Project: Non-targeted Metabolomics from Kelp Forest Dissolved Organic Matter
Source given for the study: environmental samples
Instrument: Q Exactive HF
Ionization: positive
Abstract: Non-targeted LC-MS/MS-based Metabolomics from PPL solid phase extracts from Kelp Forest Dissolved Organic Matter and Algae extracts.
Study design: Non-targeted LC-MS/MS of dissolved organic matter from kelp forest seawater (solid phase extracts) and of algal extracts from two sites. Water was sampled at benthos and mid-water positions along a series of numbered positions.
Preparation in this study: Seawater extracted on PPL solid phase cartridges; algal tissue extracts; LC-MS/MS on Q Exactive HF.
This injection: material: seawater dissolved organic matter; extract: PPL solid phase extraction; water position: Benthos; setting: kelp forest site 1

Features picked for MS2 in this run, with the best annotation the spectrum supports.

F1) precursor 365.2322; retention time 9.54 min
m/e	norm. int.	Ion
365.236	12	C21H33O5+ precursor
293.138	20	C16H21O5+ loss of C5H12
292.130	12
287.201	12	C19H27O2+ loss of C2H6O3
235.133	46	C14H19O3+
217.070	13
217.045	12
191.071	24	C11H11O3+
190.063	20	C11H10O3+•
189.090	12
161.096	14	C11H13O+
157.102	13	C12H13+
149.096	10	C10H13O+
121.101	10	C9H13+
119.086	14	C9H11+
109.102	15	C8H13+
107.086	14	C8H11+
105.071	10	C8H9+
95.086	19	C7H11+
93.070	13	C7H9+
81.071	13	C6H9+
73.065	100	C4H9O+
What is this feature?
The ion is C21H33O5+. Confidence 0.99.

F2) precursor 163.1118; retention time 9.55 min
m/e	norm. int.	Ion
163.112	50	C11H15O+ precursor
145.101	7	C11H13+ loss of H2O
145.065	4
139.982	21
135.117	6	C10H15+ loss of CO
135.081	50	C9H11O+ loss of C2H4
121.101	13	C9H13+ loss of C2H2O
121.065	6	C8H9O+ loss of C3H6
119.086	5	C9H11+ loss of C2H4O
117.069	7	C9H9+ loss of C2H6O
116.966	7
107.086	26	C8H11+ loss of C3H4O
107.050	100	C7H7O+ loss of C4H8
105.070	5	C8H9+ loss of C3H6O
105.034	3
95.086	5	C7H11+ loss of C4H4O
93.070	16	C7H9+ loss of C4H6O
91.055	6	C7H7+ loss of C4H8O
81.071	6	C6H9+ loss of C5H6O
80.946	7
79.055	10	C6H7+ loss of C5H8O
69.070	5	C5H9+ loss of C6H6O
Which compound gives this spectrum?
The ion is C11H15O+. Confidence 1.00.

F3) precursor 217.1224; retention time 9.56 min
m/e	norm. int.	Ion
217.123	100	C14H17O2+ precursor
199.112	42	C14H15O+ loss of H2O
189.127	46	C13H17O+ loss of CO
175.075	27	C11H11O2+ loss of C3H6
173.133	42	C13H17+ loss of CO2
171.117	80	C13H15+ loss of CH2O2
161.096	11	C11H13O+ loss of C3H4O
157.101	20	C12H13+ loss of C2H4O2
156.094	12	C12H12+•
147.080	17	C10H11O+ loss of C4H6O
145.101	38	C11H13+ loss of C3H4O2
143.086	32	C11H11+ loss of C3H6O2
133.101	19	C10H13+ loss of C4H4O2
131.086	76	C10H11+ loss of C4H6O2
129.070	19	C10H9+ loss of C4H8O2
119.086	20	C9H11+ loss of C5H6O2
117.070	16	C9H9+
105.070	35	C8H9+
93.070	17	C7H9+
91.055	15	C7H7+
81.070	20	C6H9+
79.055	11	C6H7+
What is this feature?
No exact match. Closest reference: parthenolide, C=C1C(=O)OC2C1CCC(C)=CCCC1(C)OC21 ([M+H-H2O]+ 231.1380), shifted by -14.0157 (-CH2). Ion formula C14H17O2+. The formula is firmer than the structure.

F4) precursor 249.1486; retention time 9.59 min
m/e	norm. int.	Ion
249.149	34	C15H21O3+ precursor
217.122	5	C14H17O2+ loss of CH4O
189.127	37	C13H17O+ loss of C2H4O2
175.112	100	C12H15O+ loss of C3H6O2
171.117	3
161.132	3
161.096	6	C11H13O+ loss of C4H8O2
157.101	3	C12H13+ loss of C3H8O3
149.096	6	C10H13O+
147.117	7	C11H15+
147.081	4	C10H11O+
136.088	4
133.101	8	C10H13+
119.086	8	C9H11+
105.070	5	C8H9+
71.050	5
69.034	8
Best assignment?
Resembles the [M+H-H2O]+ spectrum of Methyl jasmonate (CCC=CCC1C(=O)CCC1CC(=O)OC, m/z 207.1380); the precursor differs by +C2H2O. Ion formula C15H21O3+. The formula is firmer than the structure.

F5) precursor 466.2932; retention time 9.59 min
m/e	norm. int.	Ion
325.274	71
149.133	5	C11H17+
135.116	6	C10H15+
121.101	8	C9H13+
111.080	3
109.101	5	C8H13+
107.086	9	C8H11+
97.101	11	C7H13+
97.065	3
95.086	14	C7H11+
93.070	5	C7H9+
89.060	4
83.086	12	C6H11+
81.070	15	C6H9+
74.097	100	C4H12N+
69.071	19	C5H9+
67.055	5	C5H7+
57.071	14	C4H9+
57.034	8	C3H5O+
55.055	8	C4H7+
Annotation?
[M+H]+ of LPE 17:1, C22H44NO7P (rule-based lipid annotation).

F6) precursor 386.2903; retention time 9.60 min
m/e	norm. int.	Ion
303.318	3
249.149	34
217.259	10
175.112	11	C12H15O+
145.086	5	C7H13O3+
107.086	3
95.086	3
93.070	3
81.070	3
74.097	100	C4H12N+
71.050	4
57.071	11	C4H9+
Which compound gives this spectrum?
The ion is C21H40NO5+. Confidence 0.97.

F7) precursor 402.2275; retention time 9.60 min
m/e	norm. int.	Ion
342.207	4	C21H28NO3+ loss of C2H4O2
236.128	47	C13H18NO3+
176.107	100	C11H14NO+
148.112	16	C10H14N+
134.096	10	C9H12N+
74.097	8	C4H12N+
Annotation?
Tentative composition C23H32NO5+. Confidence 0.88.

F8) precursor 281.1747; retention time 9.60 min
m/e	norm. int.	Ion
264.240	26
249.149	78	C15H21O3+ loss of CH4O
246.230	24
207.138	66
189.128	33	C13H17O+ loss of C3H8O3
175.112	100	C12H15O+
147.117	35	C11H15+
133.101	35	C10H13+
121.101	24	C9H13+
119.086	33	C9H11+
109.101	35	C8H13+
107.086	26	C8H11+
105.070	26	C8H9+
97.102	23	C7H13+
95.086	67	C7H11+
83.086	44	C6H11+
81.070	59	C6H9+
71.050	61	C4H7O+
69.070	51	C5H9+
67.055	43	C5H7+
57.071	29	C4H9+
55.055	27	C4H7+
Identity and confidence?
The ion is C16H25O4+. Confidence 1.00.
